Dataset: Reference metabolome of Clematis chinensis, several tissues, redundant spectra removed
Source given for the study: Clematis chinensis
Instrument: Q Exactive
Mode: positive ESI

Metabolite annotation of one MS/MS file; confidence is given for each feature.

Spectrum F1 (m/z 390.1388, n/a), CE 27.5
211.0597 Th / 100 C10H11O5+ (loss of C6H13NO5)
183.0650 Th / 93 C9H11O4+
165.0544 Th / 85 C9H9O3+
147.0438 Th / 73 C9H7O2+
175.0387 Th / 56 C10H7O3+
137.0595 Th / 53 C8H9O2+
193.0494 Th / 27 C10H9O4+ (loss of C6H15NO6)
97.0287 Th / 26 C5H5O2+
85.0289 Th / 24 C4H5O2+
229.0702 Th / 24 C10H13O6+ (loss of C6H11NO4)
113.0234 Th / 22 C5H5O3+
55.0186 Th / 21 C3H3O+
119.0493 Th / 19 C8H7O+
91.0546 Th / 17 C7H7+
133.0285 Th / 16 C8H5O2+
123.0441 Th / 16 C7H7O2+
86.0969 Th / 16
95.0496 Th / 14 C6H7O+
109.0648 Th / 11 C7H9O+
81.0704 Th / 9 C6H9+
151.0389 Th / 7 C8H7O3+
81.0341 Th / 7 C5H5O+
Interpretation: Precursor ion composition C16H24NO10+; no structure assigned.

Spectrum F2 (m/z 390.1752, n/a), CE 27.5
165.0910 Th / 100 C10H13O2+
211.0962 Th / 24 C11H15O4+ (loss of C6H13NO5)
193.0858 Th / 22 C11H13O3+ (loss of C6H15NO6)
137.0962 Th / 6 C9H13O+
Interpretation: Likely formula C17H24O9 ([M+NH4]+, ion C17H28NO9+). Class: Organooxygen compounds.

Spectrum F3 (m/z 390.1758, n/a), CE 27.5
165.0910 Th / 100 C10H13O2+
211.0964 Th / 28 C11H15O4+ (loss of C6H13NO5)
193.0858 Th / 26 C11H13O3+ (loss of C6H15NO6)
85.0289 Th / 10 C4H5O2+
137.0961 Th / 7 C9H13O+
390.1800 Th / 6 C17H28NO9+ (precursor)
Interpretation: Likely formula C17H24O9 ([M+NH4]+, ion C17H28NO9+). Class: Organooxygen compounds.

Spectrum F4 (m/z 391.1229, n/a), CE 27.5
115.0391 Th / 100 C5H7O3+
97.0288 Th / 15 C5H5O2+
69.0342 Th / 12 C4H5O+
133.0494 Th / 8 C5H9O4+
55.0187 Th / 6 C3H3O+
85.0289 Th / 6 C4H5O2+
87.0446 Th / 5 C4H7O2+
127.0390 Th / 4 C6H7O3+
Interpretation: C16H23O11+ fits the precursor and fragments; [M+H]+ of C16H22O11. Structure not assigned.

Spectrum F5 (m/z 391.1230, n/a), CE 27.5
115.0391 Th / 100 C5H7O3+
97.0288 Th / 13 C5H5O2+
69.0342 Th / 12 C4H5O+
133.0495 Th / 7 C5H9O4+
55.0187 Th / 6 C3H3O+
87.0446 Th / 5 C4H7O2+
85.0289 Th / 4 C4H5O2+
127.0389 Th / 4 C6H7O3+
Interpretation: Formula C16H22O11 ([M+H]+), rings plus double bonds: 6. No structure assigned.
